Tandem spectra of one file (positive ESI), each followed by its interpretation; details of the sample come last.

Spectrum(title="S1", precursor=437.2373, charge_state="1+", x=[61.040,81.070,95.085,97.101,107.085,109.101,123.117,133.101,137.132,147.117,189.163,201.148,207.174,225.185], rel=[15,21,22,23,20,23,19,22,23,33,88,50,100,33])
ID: Likely formula C20H36O10 ([M+H]+, ion C20H37O10+). Confidence 0.92. Retention 3.5 min.
Peaks: 225.185 C14H25O2+; 207.174 C14H23O+; 201.148 C11H21O3+; 189.163 C14H21+; 147.117 C11H15+; 137.132 C10H17+; 133.101 C10H13+; 123.117 C9H15+; 109.101 C8H13+; 107.085 C8H11+; 97.101 C7H13+; 95.085 C7H11+; 81.070 C6H9+

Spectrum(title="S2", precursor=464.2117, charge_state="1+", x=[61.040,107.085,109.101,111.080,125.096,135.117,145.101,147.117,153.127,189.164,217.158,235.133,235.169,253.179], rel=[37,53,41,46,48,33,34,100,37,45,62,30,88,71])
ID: Best ion formula, uncertain: C20H34NO11+. Confidence 0.59. Retention 3.5 min.
Peaks: 253.179 C15H25O3+; 235.169 C15H23O2+; 235.133 C14H19O3+; 217.158 C15H21O+; 189.164 C14H21+; 153.127 C10H17O+; 147.117 C11H15+; 145.101 C11H13+; 135.117 C10H15+; 125.096 C8H13O+; 111.080 C7H11O+; 109.101 C8H13+; 107.085 C8H11+

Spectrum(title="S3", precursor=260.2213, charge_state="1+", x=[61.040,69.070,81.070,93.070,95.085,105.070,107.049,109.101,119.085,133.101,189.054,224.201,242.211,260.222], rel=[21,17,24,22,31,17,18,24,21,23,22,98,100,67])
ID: Best ion formula, uncertain: C14H30NO3+. Confidence 0.84. Retention 3.6 min.
Peaks: 260.222 C14H30NO3+ (precursor); 242.211 C14H28NO2+ loss of H2O; 224.201 C14H26NO+ loss of 2 H2O; 133.101 C10H13+ loss of C4H17NO3; 119.085 C9H11+ loss of C5H19NO3; 109.101 C8H13+ loss of C6H17NO3; 107.049 C7H7O+ loss of C7H23NO2; 105.070 C8H9+ loss of C6H21NO3; 95.085 C7H11+ loss of C7H19NO3; 93.070 C7H9+ loss of C7H21NO3; 81.070 C6H9+ loss of C8H21NO3; 69.070 C5H9+ loss of C9H21NO3

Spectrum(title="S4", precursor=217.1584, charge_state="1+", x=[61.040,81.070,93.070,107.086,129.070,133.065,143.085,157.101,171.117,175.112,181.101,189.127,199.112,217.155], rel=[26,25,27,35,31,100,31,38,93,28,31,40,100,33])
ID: The ion is C15H21O+. Confidence 1.00. Retention 3.6 min.
Peaks: 189.127 C13H17O+ loss of C2H4; 175.112 C12H15O+ loss of C3H6; 171.117 C13H15+ loss of C2H6O; 157.101 C12H13+ loss of C3H8O; 143.085 C11H11+ loss of C4H10O; 133.065 C9H9O+ loss of C6H12; 129.070 C10H9+ loss of C5H12O; 107.086 C8H11+ loss of C7H10O; 93.070 C7H9+ loss of C8H12O; 81.070 C6H9+ loss of C9H12O

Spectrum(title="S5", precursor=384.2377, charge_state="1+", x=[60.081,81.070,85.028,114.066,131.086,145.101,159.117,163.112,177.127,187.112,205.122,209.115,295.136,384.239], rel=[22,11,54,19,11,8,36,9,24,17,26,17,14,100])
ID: Level 3: CAR 13:3;O2 | C20H33NO6 | [M+H]+. Only the carbons, unsaturation and extra oxygens of the chain are known. Retention 3.6 min.
Peaks: 384.239 C20H34NO6+ (precursor); 205.122 C13H17O2+ loss of C7H17NO4; 187.112 C13H15O+ loss of C7H19NO5; 177.127 C12H17O+; 163.112 C11H15O+; 159.117 C12H15+; 145.101 C11H13+; 131.086 C10H11+; 85.028 C4H5O2+; 81.070 C6H9+; 60.081 C3H10N+

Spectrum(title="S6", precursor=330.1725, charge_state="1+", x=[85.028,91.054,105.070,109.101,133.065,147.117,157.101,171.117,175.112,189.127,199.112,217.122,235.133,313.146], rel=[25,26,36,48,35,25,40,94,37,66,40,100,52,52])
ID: Best ion formula, uncertain: C16H28NO4S+. Confidence 0.78. Retention 3.6 min.
Peaks: 313.146 C16H25O4S+ loss of NH3; 235.133 C14H19O3+ loss of C2H9NOS; 217.122 C14H17O2+ loss of C2H11NO2S; 199.112 C14H15O+ loss of C2H13NO3S; 189.127 C13H17O+ loss of C3H11NO3S; 175.112 C12H15O+ loss of C4H13NO3S; 171.117 C13H15+ loss of C3H13NO4S; 157.101 C12H13+ loss of C4H15NO4S; 147.117 C11H15+ loss of C5H13NO4S; 133.065 C9H9O+ loss of C7H19NO3S; 109.101 C8H13+; 105.070 C8H9+; 91.054 C7H7+; 85.028 C4H5O2+

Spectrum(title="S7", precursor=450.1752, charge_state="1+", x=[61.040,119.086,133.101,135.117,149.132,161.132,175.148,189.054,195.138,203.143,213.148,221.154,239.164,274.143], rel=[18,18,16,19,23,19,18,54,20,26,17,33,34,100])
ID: Likely formula C22H27NO9 ([M+H]+, ion C22H28NO9+). Confidence 0.94. Retention 3.6 min.
Peaks: 274.143 C16H20NO3+ loss of C6H8O6; 239.164 C14H23O3+; 221.154 C14H21O2+; 213.148 C12H21O3+; 203.143 C14H19O+; 195.138 C12H19O2+; 189.054 C11H9O3+; 175.148 C13H19+; 161.132 C12H17+; 149.132 C11H17+; 135.117 C10H15+; 133.101 C10H13+; 119.086 C9H11+
Possible structures for C22H27NO9 [M+H]+ (probability): O=C(O)C1OC(Oc2cc(C=CC=CC(=O)N3CCCCC3)ccc2O)C(O)C(O)C1O: 0.19; O=C(O)C1OC(Oc2ccc(C=CC=CC(=O)N3CCCCC3)cc2O)C(O)C(O)C1O (in silico): 0.07; none of these: 0.74

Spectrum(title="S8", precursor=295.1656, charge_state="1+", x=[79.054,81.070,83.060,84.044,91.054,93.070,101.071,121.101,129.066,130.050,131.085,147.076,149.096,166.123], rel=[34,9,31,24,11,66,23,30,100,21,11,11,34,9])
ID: Likely formula C15H22N2O4 ([M+H]+, ion C15H23N2O4+). Confidence 0.87. Retention 3.6 min.
Peaks: 166.123 C10H16NO+ loss of C5H7NO3; 149.096 C10H13O+ loss of C5H10N2O3; 147.076 C5H11N2O3+ loss of C10H12O; 131.085 C10H11+ loss of C5H12N2O4; 130.050 C5H8NO3+ loss of C10H15NO; 129.066 C5H9N2O2+ loss of C10H14O2; 121.101 C9H13+ loss of C6H10N2O4; 101.071 C4H9N2O+ loss of C11H14O3; 93.070 C7H9+; 91.054 C7H7+; 84.044 C4H6NO+; 83.060 C4H7N2+; 81.070 C6H9+; 79.054 C6H7+

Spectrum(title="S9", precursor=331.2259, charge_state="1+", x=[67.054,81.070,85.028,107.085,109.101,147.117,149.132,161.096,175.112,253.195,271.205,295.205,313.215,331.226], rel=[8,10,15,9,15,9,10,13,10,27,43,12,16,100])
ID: The ion is C21H31O3+. May be an in-source fragment. Confidence 1.00. Retention 3.7 min.
Peaks: 331.226 C21H31O3+ (precursor); 313.215 C21H29O2+ loss of H2O; 295.205 C21H27O+ loss of 2 H2O; 271.205 C19H27O+ loss of C2H4O2; 253.195 C19H25+ loss of C2H6O3; 175.112 C12H15O+ loss of C9H16O2; 161.096 C11H13O+ loss of C10H18O2; 149.132 C11H17+ loss of C10H14O3; 147.117 C11H15+ loss of C10H16O3; 109.101 C8H13+; 107.085 C8H11+; 85.028 C4H5O2+; 81.070 C6H9+; 67.054 C5H7+

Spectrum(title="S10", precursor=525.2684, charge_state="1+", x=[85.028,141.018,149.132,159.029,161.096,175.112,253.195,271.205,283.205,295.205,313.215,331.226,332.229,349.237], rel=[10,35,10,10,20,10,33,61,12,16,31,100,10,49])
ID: The ion is C27H41O10+. Class: Steroids and steroid derivatives. Confidence 0.94. Retention 3.7 min.
Peaks: 349.237 C21H33O4+ loss of C6H8O6; 331.226 C21H31O3+ loss of C6H10O7; 313.215 C21H29O2+; 295.205 C21H27O+; 283.205 C20H27O+; 271.205 C19H27O+; 253.195 C19H25+; 175.112 C12H15O+; 161.096 C11H13O+; 159.029 C6H7O5+; 149.132 C11H17+; 141.018 C6H5O4+; 85.028 C4H5O2+

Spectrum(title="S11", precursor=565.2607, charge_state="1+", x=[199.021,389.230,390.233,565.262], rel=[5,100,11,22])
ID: Likely formula C27H42O11 ([M+Na]+, ion C27H42NaO11+). Confidence 0.99. Retention 3.7 min.
Peaks: 565.262 C27H42NaO11+ (precursor); 389.230 C21H34NaO5+ loss of C6H8O6; 199.021 C6H8NaO6+
Possible structures for C27H42O11 [M+Na]+ (probability): Cortolone-3-glucuronide, CC12CC(OC3OC(C(=O)O)C(O)C(O)C3O)CCC1CCC1C2C(=O)CC2(C)C1CCC2(O)C(O)CO: 0.21; CC12CCC(O)CC1CCC1C2C(O)CC2(C)C1CCC2(O)C(=O)COC1OC(C(=O)O)C(O)C(O)C1O: 0.11; CC12CCC(OC3OC(C(=O)O)C(O)C(O)C3O)CC1CCC1C2C(O)CC2(C)C1CCC2(O)C(=O)CO: 0.08; CC12CC(=O)C(OC3OC(C(=O)O)C(O)C(O)C3O)CC1CCC1C2C(O)CC2(C)C1CCC2(O)CCO: 0.05; none of these: 0.55

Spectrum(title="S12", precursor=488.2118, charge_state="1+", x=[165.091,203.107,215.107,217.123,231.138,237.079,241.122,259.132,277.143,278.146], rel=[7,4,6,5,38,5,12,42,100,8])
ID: Likely formula C22H30O11 ([M+NH4]+, ion C22H34NO11+). Confidence 0.99. Retention 3.7 min.
Peaks: 277.143 C16H21O4+; 259.132 C16H19O3+; 241.122 C16H17O2+; 231.138 C15H19O2+; 217.123 C14H17O2+; 215.107 C14H15O2+; 203.107 C13H15O2+; 165.091 C10H13O2+

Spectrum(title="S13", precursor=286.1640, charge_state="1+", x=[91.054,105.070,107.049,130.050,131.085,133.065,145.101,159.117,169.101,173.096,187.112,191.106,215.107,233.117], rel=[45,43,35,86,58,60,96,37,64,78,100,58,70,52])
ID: The ion is C14H24NO5+. Confidence 0.96. Retention 3.7 min.
Peaks: 233.117 C14H17O3+ loss of 2 H2O + NH3; 215.107 C14H15O2+ loss of H9NO3; 191.106 C12H15O2+ loss of C2H9NO3; 187.112 C13H15O+ loss of CH9NO4; 173.096 C12H13O+ loss of C2H11NO4; 169.101 C13H13+ loss of CH11NO5; 159.117 C12H15+ loss of C2H9NO5; 145.101 C11H13+ loss of C3H11NO5; 133.065 C9H9O+ loss of C5H15NO4; 131.085 C10H11+ loss of C4H13NO5; 107.049 C7H7O+ loss of C7H17NO4; 105.070 C8H9+ loss of C6H15NO5; 91.054 C7H7+ loss of C7H17NO5

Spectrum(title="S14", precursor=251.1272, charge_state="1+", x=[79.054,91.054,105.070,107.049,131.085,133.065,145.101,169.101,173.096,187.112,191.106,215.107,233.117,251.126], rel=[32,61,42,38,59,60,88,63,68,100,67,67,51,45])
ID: The ion is C14H19O4+. Confidence 1.00. Retention 3.7 min.
Peaks: 251.126 C14H19O4+ (precursor); 233.117 C14H17O3+ loss of H2O; 215.107 C14H15O2+ loss of 2 H2O; 191.106 C12H15O2+ loss of C2H4O2; 187.112 C13H15O+ loss of CH2O2 + H2O; 173.096 C12H13O+ loss of C2H6O3; 169.101 C13H13+ loss of CH6O4; 145.101 C11H13+ loss of C3H6O4; 133.065 C9H9O+ loss of C5H10O3; 131.085 C10H11+ loss of C4H8O4; 107.049 C7H7O+ loss of C7H12O3; 105.070 C8H9+ loss of C6H10O4; 91.054 C7H7+ loss of C7H12O4; 79.054 C6H7+ loss of C8H12O4

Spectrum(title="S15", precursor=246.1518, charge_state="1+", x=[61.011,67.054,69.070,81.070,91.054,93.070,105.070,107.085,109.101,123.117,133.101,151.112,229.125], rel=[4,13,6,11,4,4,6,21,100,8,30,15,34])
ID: The ion is C12H24NO2S+. Confidence 0.97. Retention 3.7 min.
Peaks: 229.125 C12H21O2S+ loss of NH3; 151.112 C10H15O+ loss of C2H9NOS; 133.101 C10H13+ loss of C2H11NO2S; 123.117 C9H15+ loss of C3H9NO2S; 109.101 C8H13+ loss of C4H11NO2S; 107.085 C8H11+ loss of C4H13NO2S; 105.070 C8H9+ loss of C4H15NO2S; 93.070 C7H9+ loss of C5H15NO2S; 91.054 C7H7+ loss of C5H17NO2S; 81.070 C6H9+ loss of C6H15NO2S; 69.070 C5H9+ loss of C7H15NO2S; 67.054 C5H7+ loss of C7H17NO2S; 61.011 C2H5S+ loss of C10H19NO2

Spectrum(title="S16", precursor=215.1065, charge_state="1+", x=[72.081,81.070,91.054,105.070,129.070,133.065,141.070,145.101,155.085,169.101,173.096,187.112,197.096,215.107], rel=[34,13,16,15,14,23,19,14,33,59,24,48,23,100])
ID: The ion is C14H15O2+. Confidence 1.00. Retention 3.7 min.
Peaks: 215.107 C14H15O2+ (precursor); 197.096 C14H13O+ loss of H2O; 187.112 C13H15O+ loss of CO; 173.096 C12H13O+ loss of C2H2O; 169.101 C13H13+ loss of CH2O2; 155.085 C12H11+ loss of C2H4O2; 145.101 C11H13+ loss of C3H2O2; 141.070 C11H9+ loss of C3H6O2; 133.065 C9H9O+ loss of C5H6O; 129.070 C10H9+ loss of C4H6O2; 105.070 C8H9+ loss of C6H6O2; 91.054 C7H7+ loss of C7H8O2; 81.070 C6H9+ loss of C8H6O2

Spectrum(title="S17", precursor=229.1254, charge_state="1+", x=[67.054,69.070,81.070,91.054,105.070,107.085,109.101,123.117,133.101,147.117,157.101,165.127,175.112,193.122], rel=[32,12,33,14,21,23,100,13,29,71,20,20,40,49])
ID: The ion is C12H21O2S+. Confidence 0.97. Retention 3.7 min.
Peaks: 193.122 C12H17O2+ loss of H4S; 175.112 C12H15O+ loss of H6OS; 165.127 C11H17O+ loss of CH4OS; 157.101 C12H13+ loss of H8O2S; 147.117 C11H15+ loss of CH6O2S; 133.101 C10H13+ loss of C2H8O2S; 123.117 C9H15+ loss of C3H6O2S; 109.101 C8H13+ loss of C4H8O2S; 107.085 C8H11+ loss of C4H10O2S; 105.070 C8H9+ loss of C4H12O2S; 91.054 C7H7+ loss of C5H14O2S; 81.070 C6H9+ loss of C6H12O2S; 69.070 C5H9+ loss of C7H12O2S; 67.054 C5H7+ loss of C7H14O2S

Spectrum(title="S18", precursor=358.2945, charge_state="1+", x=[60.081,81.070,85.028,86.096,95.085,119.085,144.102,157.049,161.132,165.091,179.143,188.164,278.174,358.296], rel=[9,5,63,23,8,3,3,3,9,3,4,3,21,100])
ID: The ion is C20H40NO4+. Confidence 0.97. Retention 3.8 min.
Peaks: 358.296 C20H40NO4+ (precursor); 188.164 C10H22NO2+ loss of C10H18O2; 179.143 C12H19O+ loss of C8H21NO3; 165.091 C10H13O2+ loss of C10H27NO2; 161.132 C12H17+ loss of C8H23NO4; 157.049 C7H9O4+; 144.102 C7H14NO2+; 119.085 C9H11+; 95.085 C7H11+; 86.096 C5H12N+; 85.028 C4H5O2+; 81.070 C6H9+; 60.081 C3H10N+

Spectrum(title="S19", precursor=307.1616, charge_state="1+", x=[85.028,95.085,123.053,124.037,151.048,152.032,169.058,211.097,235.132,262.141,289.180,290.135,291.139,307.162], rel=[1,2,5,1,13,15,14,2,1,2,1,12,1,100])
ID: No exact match. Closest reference: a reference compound, CCCC(=O)NC(CCC(N)=O)C(=O)O ([M+Na]+ 239.1002), shifted by +68.0626 (+C5H8). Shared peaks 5, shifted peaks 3. That gives C14H24N2O4 ([M+Na]+). Retention 3.8 min.
Peaks: 307.162 C14H24N2NaO4+ (precursor); 290.135 C14H21NNaO4+ loss of NH3; 262.141 C13H21NNaO3+ loss of CH3NO; 169.058 C5H10N2NaO3+ loss of C9H14O; 152.032 C5H7NNaO3+ loss of C9H17NO; 151.048 C5H8N2NaO2+ loss of C9H16O2; 124.037 C4H7NNaO2+ loss of C10H17NO2; 123.053 C4H8N2NaO+ loss of C10H16O3

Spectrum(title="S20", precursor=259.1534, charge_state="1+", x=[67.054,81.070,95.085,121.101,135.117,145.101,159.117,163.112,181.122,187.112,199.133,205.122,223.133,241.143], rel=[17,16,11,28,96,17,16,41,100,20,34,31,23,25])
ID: Likely formula C13H22O5 ([M+H]+, ion C13H23O5+). Confidence 0.97. Retention 3.8 min.
Peaks: 241.143 C13H21O4+ loss of H2O; 223.133 C13H19O3+ loss of 2 H2O; 205.122 C13H17O2+ loss of 3 H2O; 199.133 C11H19O3+ loss of C2H4O2; 187.112 C13H15O+ loss of H8O4; 181.122 C11H17O2+ loss of C2H6O3; 163.112 C11H15O+ loss of C2H8O4; 159.117 C12H15+ loss of CH8O5; 145.101 C11H13+ loss of C2H10O5; 135.117 C10H15+ loss of C3H8O5; 121.101 C9H13+ loss of C4H10O5; 95.085 C7H11+ loss of C6H12O5; 81.070 C6H9+ loss of C7H14O5; 67.054 C5H7+ loss of C8H16O5
Possible structures for C13H22O5 [M+H]+ (probability): 7-[(2R,5R)-5-(carboxymethyl)oxolan-2-yl]heptanoic acid, O=C(O)CCCCCCC1CCC(CC(=O)O)O1: 0.38; none of these: 0.62

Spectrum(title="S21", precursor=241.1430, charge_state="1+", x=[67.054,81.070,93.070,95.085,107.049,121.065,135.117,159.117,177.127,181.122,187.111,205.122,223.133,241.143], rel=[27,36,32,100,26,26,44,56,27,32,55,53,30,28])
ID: The ion is C13H21O4+. Confidence 1.00. Possibly an in-source product of S20. Retention 3.8 min.
Peaks: 241.143 C13H21O4+ (precursor); 223.133 C13H19O3+ loss of H2O; 205.122 C13H17O2+ loss of 2 H2O; 187.111 C13H15O+ loss of 3 H2O; 181.122 C11H17O2+ loss of C2H4O2; 177.127 C12H17O+ loss of CH2O2 + H2O; 159.117 C12H15+ loss of CH6O4; 135.117 C10H15+ loss of C3H6O4; 121.065 C8H9O+ loss of C5H12O3; 107.049 C7H7O+ loss of C6H14O3; 95.085 C7H11+ loss of C6H10O4; 93.070 C7H9+ loss of C6H12O4; 81.070 C6H9+ loss of C7H12O4; 67.054 C5H7+ loss of C8H14O4

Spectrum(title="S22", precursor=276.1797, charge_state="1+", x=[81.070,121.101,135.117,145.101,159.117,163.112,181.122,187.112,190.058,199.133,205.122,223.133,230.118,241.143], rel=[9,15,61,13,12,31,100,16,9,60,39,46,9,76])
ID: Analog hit: FA 13:1;O3 | [M+NH4]+ | delta -2.0157 | -H2. (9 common, 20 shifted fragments) So [M+NH4]+ of C13H22O5. The scaffold is a hypothesis. Retention 3.8 min.
Peaks: 241.143 C13H21O4+ loss of H2O + NH3; 223.133 C13H19O3+ loss of 2 H2O + NH3; 205.122 C13H17O2+ loss of H9NO3; 199.133 C11H19O3+ loss of C2H7NO2; 187.112 C13H15O+ loss of H11NO4; 181.122 C11H17O2+ loss of C2H9NO3; 163.112 C11H15O+ loss of C2H11NO4; 159.117 C12H15+ loss of CH11NO5; 145.101 C11H13+ loss of C2H13NO5; 135.117 C10H15+ loss of C3H11NO5; 121.101 C9H13+ loss of C4H13NO5; 81.070 C6H9+ loss of C7H17NO5

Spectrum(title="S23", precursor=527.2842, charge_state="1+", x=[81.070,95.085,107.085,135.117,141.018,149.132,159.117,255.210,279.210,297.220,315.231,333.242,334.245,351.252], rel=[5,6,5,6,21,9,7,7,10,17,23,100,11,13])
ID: Likely formula C27H42O10 ([M+H]+, ion C27H43O10+). Confidence 0.95. Retention 3.8 min.
Peaks: 351.252 C21H35O4+ loss of C6H8O6; 333.242 C21H33O3+ loss of C6H10O7; 315.231 C21H31O2+; 297.220 C21H29O+; 279.210 C21H27+; 255.210 C19H27+; 159.117 C12H15+; 149.132 C11H17+; 141.018 C6H5O4+; 135.117 C10H15+; 107.085 C8H11+; 95.085 C7H11+; 81.070 C6H9+
Possible structures for C27H42O10 [M+H]+ (probability): CC12CC(=O)C3C(CCC4CC(OC5OC(C(=O)O)C(O)C(O)C5O)CCC43C)C1CCC2C(O)CO: 0.08; CC12CCC(O)CC1CCC1C2CCC2(C)C1CCC2(O)C(=O)COC1OC(C(=O)O)C(O)C(O)C1O: 0.04; none of these: 0.88

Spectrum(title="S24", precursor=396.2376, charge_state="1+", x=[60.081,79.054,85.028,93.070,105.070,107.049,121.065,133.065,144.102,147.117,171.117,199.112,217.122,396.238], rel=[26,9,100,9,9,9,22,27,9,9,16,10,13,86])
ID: CAR 14:4;O2, C21H33NO6, [M+H]+; acylcarnitine by its class-specific fragments. The places of the oxygens and of any double bond are not determined. Retention 3.9 min.
Peaks: 396.238 C21H34NO6+ (precursor); 217.122 C14H17O2+ loss of C7H17NO4; 199.112 C14H15O+ loss of C7H19NO5; 171.117 C13H15+; 147.117 C11H15+; 144.102 C7H14NO2+; 133.065 C9H9O+; 121.065 C8H9O+; 107.049 C7H7O+; 105.070 C8H9+; 93.070 C7H9+; 85.028 C4H5O2+; 79.054 C6H7+; 60.081 C3H10N+

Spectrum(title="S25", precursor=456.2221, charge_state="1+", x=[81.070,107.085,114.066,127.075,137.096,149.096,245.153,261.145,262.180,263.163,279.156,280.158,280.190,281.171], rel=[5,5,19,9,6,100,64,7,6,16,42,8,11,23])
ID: Likely formula C22H30O9 ([M+NH4]+, ion C22H34NO9+). Confidence 0.95. Retention 3.9 min.
Peaks: 280.190 C16H26NO3+ loss of C6H8O6; 263.163 C16H23O3+ loss of C6H11NO6; 262.180 C16H24NO2+ loss of C6H10O7; 245.153 C16H21O2+; 149.096 C10H13O+; 137.096 C9H13O+; 127.075 C7H11O2+; 107.085 C8H11+; 81.070 C6H9+

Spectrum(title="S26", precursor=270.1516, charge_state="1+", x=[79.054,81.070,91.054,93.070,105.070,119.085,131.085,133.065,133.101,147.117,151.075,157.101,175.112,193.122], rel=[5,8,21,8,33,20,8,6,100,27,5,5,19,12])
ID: C14H24NO2S+ fits the precursor and fragments; [M+H]+ of C14H23NO2S. Structure not assigned. Retention 3.9 min.
Peaks: 193.122 C12H17O2+ loss of C2H7NS; 175.112 C12H15O+ loss of C2H9NOS; 157.101 C12H13+ loss of C2H11NO2S; 151.075 C9H11O2+ loss of C5H13NS; 147.117 C11H15+ loss of C3H9NO2S; 133.101 C10H13+ loss of C4H11NO2S; 133.065 C9H9O+ loss of C5H15NOS; 131.085 C10H11+ loss of C4H13NO2S; 119.085 C9H11+ loss of C5H13NO2S; 105.070 C8H9+ loss of C6H15NO2S; 93.070 C7H9+ loss of C7H15NO2S; 91.054 C7H7+ loss of C7H17NO2S; 81.070 C6H9+ loss of C8H15NO2S; 79.054 C6H7+ loss of C8H17NO2S

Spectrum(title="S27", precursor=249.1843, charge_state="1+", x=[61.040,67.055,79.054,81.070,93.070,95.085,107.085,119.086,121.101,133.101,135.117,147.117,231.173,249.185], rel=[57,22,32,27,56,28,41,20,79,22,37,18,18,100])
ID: The ion is C16H25O2+. Confidence 1.00. Retention 4.0 min.
Peaks: 249.185 C16H25O2+ (precursor); 231.173 C16H23O+ loss of H2O; 147.117 C11H15+ loss of C5H10O2; 135.117 C10H15+ loss of C6H10O2; 133.101 C10H13+ loss of C6H12O2; 121.101 C9H13+ loss of C7H12O2; 119.086 C9H11+ loss of C7H14O2; 107.085 C8H11+ loss of C8H14O2; 95.085 C7H11+ loss of C9H14O2; 93.070 C7H9+ loss of C9H16O2; 81.070 C6H9+ loss of C10H16O2; 79.054 C6H7+ loss of C10H18O2; 67.055 C5H7+ loss of C11H18O2

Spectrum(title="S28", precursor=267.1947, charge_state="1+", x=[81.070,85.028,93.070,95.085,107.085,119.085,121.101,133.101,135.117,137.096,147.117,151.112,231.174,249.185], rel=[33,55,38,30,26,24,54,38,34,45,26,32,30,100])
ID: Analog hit: FA 18:2;O3 | [M+H-2H2O]+ | delta -26.0157 | -C2H2. (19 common, 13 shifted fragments) That gives C16H27O3+. Treat the relationship as a lead only. Retention 4.0 min.
Peaks: 249.185 C16H25O2+ loss of H2O; 231.174 C16H23O+ loss of 2 H2O; 151.112 C10H15O+ loss of C6H12O2; 147.117 C11H15+ loss of C5H12O3; 137.096 C9H13O+ loss of C7H14O2; 135.117 C10H15+ loss of C6H12O3; 133.101 C10H13+ loss of C6H14O3; 121.101 C9H13+ loss of C7H14O3; 119.085 C9H11+ loss of C7H16O3; 107.085 C8H11+ loss of C8H16O3; 95.085 C7H11+ loss of C9H16O3; 93.070 C7H9+ loss of C9H18O3; 81.070 C6H9+ loss of C10H18O3

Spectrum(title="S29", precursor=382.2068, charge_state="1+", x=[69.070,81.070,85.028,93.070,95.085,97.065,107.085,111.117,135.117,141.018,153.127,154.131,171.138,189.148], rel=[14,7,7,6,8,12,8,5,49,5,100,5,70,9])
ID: Likely formula C16H28O9 ([M+NH4]+, ion C16H32NO9+). Confidence 0.98. Retention 4.0 min.
Peaks: 189.148 C10H21O3+ loss of C6H11NO6; 171.138 C10H19O2+; 153.127 C10H17O+; 141.018 C6H5O4+; 135.117 C10H15+; 111.117 C8H15+; 107.085 C8H11+; 97.065 C6H9O+; 95.085 C7H11+; 93.070 C7H9+; 85.028 C4H5O2+; 81.070 C6H9+; 69.070 C5H9+

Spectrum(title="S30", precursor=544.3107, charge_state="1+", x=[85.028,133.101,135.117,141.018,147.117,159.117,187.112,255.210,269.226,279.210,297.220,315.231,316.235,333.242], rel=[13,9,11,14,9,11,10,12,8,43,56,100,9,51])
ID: Likely formula C27H42O10 ([M+NH4]+, ion C27H46NO10+). Confidence 0.94. Retention 4.0 min.
Peaks: 333.242 C21H33O3+; 315.231 C21H31O2+; 297.220 C21H29O+; 279.210 C21H27+; 269.226 C20H29+; 255.210 C19H27+; 187.112 C13H15O+; 159.117 C12H15+; 147.117 C11H15+; 141.018 C6H5O4+; 135.117 C10H15+; 133.101 C10H13+; 85.028 C4H5O2+

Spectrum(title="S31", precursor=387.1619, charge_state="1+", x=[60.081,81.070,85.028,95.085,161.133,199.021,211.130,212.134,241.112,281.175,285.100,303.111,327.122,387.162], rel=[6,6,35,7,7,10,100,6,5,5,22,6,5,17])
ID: Likely formula C16H28O9 ([M+Na]+, ion C16H28NaO9+). Confidence 0.92. Retention 4.0 min.
Peaks: 387.162 C16H28NaO9+ (precursor); 211.130 C10H20NaO3+ loss of C6H8O6; 199.021 C6H8NaO6+ loss of C10H20O3; 161.133 C12H17+; 95.085 C7H11+; 85.028 C4H5O2+; 81.070 C6H9+

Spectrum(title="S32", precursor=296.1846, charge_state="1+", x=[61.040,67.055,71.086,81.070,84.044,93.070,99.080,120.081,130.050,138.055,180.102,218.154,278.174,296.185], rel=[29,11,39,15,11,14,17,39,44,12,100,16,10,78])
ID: Level 4: C16H26NO4+. Retention 4.0 min.
Peaks: 296.185 C16H26NO4+ (precursor); 218.154 C14H20NO+ loss of C2H6O3; 180.102 C10H14NO2+ loss of C6H12O2; 138.055 C7H8NO2+ loss of C9H18O2; 130.050 C5H8NO3+ loss of C11H18O; 120.081 C8H10N+ loss of C8H16O4; 99.080 C6H11O+ loss of C10H15NO3; 93.070 C7H9+; 84.044 C4H6NO+; 81.070 C6H9+; 71.086 C5H11+; 67.055 C5H7+

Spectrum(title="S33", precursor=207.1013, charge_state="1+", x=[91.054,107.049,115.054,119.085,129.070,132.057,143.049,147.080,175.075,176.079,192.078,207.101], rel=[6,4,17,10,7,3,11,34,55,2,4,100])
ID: Level 3: related to the [M+H-H2O]+ ion of Sinapyl alcohol, COc1cc(C=CCO)cc(OC)c1O, with +CH2 (+14.0157 Da). 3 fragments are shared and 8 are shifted. That gives C12H15O3+. Most simply one more CH2 (methylated form or homolog), position undetermined. The scaffold is a hypothesis. Retention 4.0 min.
Peaks: 207.101 C12H15O3+ (precursor); 175.075 C11H11O2+ loss of CH4O; 147.080 C10H11O+ loss of C2H4O2; 143.049 C10H7O+ loss of C2H8O2; 129.070 C10H9+ loss of C2H6O3; 119.085 C9H11+ loss of C3H4O3; 115.054 C9H7+ loss of C3H8O3; 91.054 C7H7+ loss of C5H8O3

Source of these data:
Source: Homo sapiens
MS platform: Q Exactive
Study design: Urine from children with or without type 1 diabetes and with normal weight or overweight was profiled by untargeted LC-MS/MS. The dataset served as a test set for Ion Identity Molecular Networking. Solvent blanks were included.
This injection: material: urine; clinical group: type 1 diabetes, overweight; method: C18 RP-UHPLC, positive mode, Q Exactive
Title: IIN - Seed Urine Data
Keywords: Urine, Diabetes, Human
